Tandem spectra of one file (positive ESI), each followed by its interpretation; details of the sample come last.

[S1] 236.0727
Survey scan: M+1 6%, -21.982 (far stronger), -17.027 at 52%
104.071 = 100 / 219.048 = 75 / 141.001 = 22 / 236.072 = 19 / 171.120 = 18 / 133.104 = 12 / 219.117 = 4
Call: No confident match or formula. tR 744 s. Energy setting: 30.

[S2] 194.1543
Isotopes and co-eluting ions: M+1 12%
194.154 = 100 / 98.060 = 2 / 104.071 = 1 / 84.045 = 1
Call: The ion is C12H20NO+. tR 744 s. Energy setting: 30.
Annotated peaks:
  84.045 C4H6NO+
  98.060 C5H8NO+ (loss of C7H12)
  194.154 precursor

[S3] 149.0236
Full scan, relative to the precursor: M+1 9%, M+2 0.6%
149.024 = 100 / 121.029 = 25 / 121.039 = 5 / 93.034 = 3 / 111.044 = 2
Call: The ion is C8H5O3+. tR 744 s. Energy setting: 30.
Annotated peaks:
  93.034 C6H5O+ (loss of C2O2)
  121.029 C7H5O2+ (loss of CO)
  149.024 precursor

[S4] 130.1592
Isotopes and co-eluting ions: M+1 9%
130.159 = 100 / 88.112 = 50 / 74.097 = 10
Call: The ion is C8H20N+. tR 744 s. Energy setting: 30.
Annotated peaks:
  74.097 C4H12N+ (loss of C4H8)
  88.112 C5H14N+ (loss of C3H6)
  130.159 precursor

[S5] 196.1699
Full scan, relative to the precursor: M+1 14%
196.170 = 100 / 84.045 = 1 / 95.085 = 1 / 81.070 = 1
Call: The ion is C12H22NO+. tR 745 s. Energy setting: 30.
Annotated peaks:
  81.070 C6H9+
  84.045 C4H6NO+
  95.085 C7H11+
  196.170 precursor

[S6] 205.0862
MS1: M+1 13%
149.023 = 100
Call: The ion is C12H13O3+. tR 745 s. Energy setting: 30.
Annotated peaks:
  149.023 C8H5O3+ (loss of C4H8)

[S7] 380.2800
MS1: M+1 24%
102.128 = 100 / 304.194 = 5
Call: Best ion formula, uncertain: C22H38NO4+. tR 746 s. Energy setting: 30.
Annotated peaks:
  102.128 C6H16N+

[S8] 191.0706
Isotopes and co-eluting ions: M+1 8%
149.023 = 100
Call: The ion is C11H11O3+. tR 746 s. Energy setting: 30.
Possible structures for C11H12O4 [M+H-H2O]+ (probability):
  2-propoxycarbonylbenzoic acid, CCCOC(=O)c1ccccc1C(=O)O (0.40)
  other (0.60)
Annotated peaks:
  149.023 C8H5O3+ (loss of C3H6)

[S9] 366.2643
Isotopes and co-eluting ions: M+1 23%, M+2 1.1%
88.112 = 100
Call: The ion is C21H36NO4+. tR 746 s. Energy setting: 30.
Possible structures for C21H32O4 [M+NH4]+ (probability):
  CC(=O)C1(O)CCC2C3CCC4CC(O)CCC4(C)C3C(=O)CC21C (0.10)
  other (0.90)
Annotated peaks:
  88.112 C5H14N+

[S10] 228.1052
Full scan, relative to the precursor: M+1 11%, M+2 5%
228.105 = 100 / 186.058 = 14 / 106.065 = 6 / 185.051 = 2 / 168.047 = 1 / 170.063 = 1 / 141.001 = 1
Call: Ion C11H18NO2S+; neutral C11H17NO2S, RDBE 4; structure open. tR 746 s. Energy setting: 30.
Annotated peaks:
  106.065 C7H8N+
  141.001 C6H5O2S+ (loss of C5H13N)
  168.047 C8H10NOS+ (loss of C3H8O)
  170.063 C8H12NOS+ (loss of C3H6O)
  185.051 C8H11NO2S+•
  186.058 C8H12NO2S+ (loss of C3H6)
  228.105 precursor

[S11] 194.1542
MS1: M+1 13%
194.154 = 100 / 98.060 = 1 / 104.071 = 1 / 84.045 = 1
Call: The ion is C12H20NO+. tR 747 s. Energy setting: 30.
Annotated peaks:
  84.045 C4H6NO+
  98.060 C5H8NO+ (loss of C7H12)
  194.154 precursor

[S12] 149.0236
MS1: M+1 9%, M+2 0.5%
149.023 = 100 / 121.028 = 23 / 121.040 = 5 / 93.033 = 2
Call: The ion is C8H5O3+. tR 747 s. Energy setting: 30.
Annotated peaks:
  93.033 C6H5O+ (loss of C2O2)
  121.028 C7H5O2+ (loss of CO)
  149.023 precursor

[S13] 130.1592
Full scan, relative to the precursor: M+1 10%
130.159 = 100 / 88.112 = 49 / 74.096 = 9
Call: The ion is C8H20N+. tR 747 s. Energy setting: 30.
Annotated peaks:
  74.096 C4H12N+ (loss of C4H8)
  88.112 C5H14N+ (loss of C3H6)
  130.159 precursor

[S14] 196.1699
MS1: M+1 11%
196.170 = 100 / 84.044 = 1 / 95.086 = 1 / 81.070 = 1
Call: The ion is C12H22NO+. tR 747 s. Energy setting: 30.
Annotated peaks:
  81.070 C6H9+
  84.044 C4H6NO+
  95.086 C7H11+
  196.170 precursor

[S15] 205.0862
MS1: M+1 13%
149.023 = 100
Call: The ion is C12H13O3+. tR 747 s. Energy setting: 30.
Annotated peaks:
  149.023 C8H5O3+ (loss of C4H8)

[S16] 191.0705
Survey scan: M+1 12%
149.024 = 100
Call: The ion is C11H11O3+. tR 748 s. Energy setting: 30.
Possible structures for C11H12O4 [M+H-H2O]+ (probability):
  2-propoxycarbonylbenzoic acid, CCCOC(=O)c1ccccc1C(=O)O (0.30)
  other (0.70)
Annotated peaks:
  149.024 C8H5O3+ (loss of C3H6)

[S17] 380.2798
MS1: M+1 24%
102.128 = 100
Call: The ion is C22H38NO4+. tR 748 s. Energy setting: 30.
Annotated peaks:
  102.128 C6H16N+

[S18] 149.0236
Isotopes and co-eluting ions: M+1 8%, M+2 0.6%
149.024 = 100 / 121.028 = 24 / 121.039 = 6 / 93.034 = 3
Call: The ion is C8H5O3+. tR 749 s. Energy setting: 30.
Annotated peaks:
  93.034 C6H5O+ (loss of C2O2)
  121.028 C7H5O2+ (loss of CO)
  149.024 precursor

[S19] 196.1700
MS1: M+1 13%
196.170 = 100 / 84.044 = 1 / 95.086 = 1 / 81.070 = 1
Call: The ion is C12H22NO+. tR 750 s. Energy setting: 30.
Annotated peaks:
  81.070 C6H9+
  84.044 C4H6NO+
  95.086 C7H11+
  196.170 precursor

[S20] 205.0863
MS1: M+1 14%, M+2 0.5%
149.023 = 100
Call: The ion is C12H13O3+. tR 750 s. Energy setting: 30.
Possible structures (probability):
  4-acetyl-2-prop-2-enoxybenzaldehyde, C=CCOc1cc(C(C)=O)ccc1C=O as [M+H]+ (0.07)
  Monobutyl phthalate, CCCCOC(=O)c1ccccc1C(=O)O as [M+H-H2O]+ (0.03)
  other (0.90)
Annotated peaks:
  149.023 C8H5O3+ (loss of C4H8)

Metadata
Source: Arabidopsis thaliana
Mass spectrometer: Thermo Q Exactive HF hybrid Orbitrap
Material: plant tissue
Method: lipidomics, CSH C18, positive mode
Project: Arabidopsis Nit1 knockout metabolomics
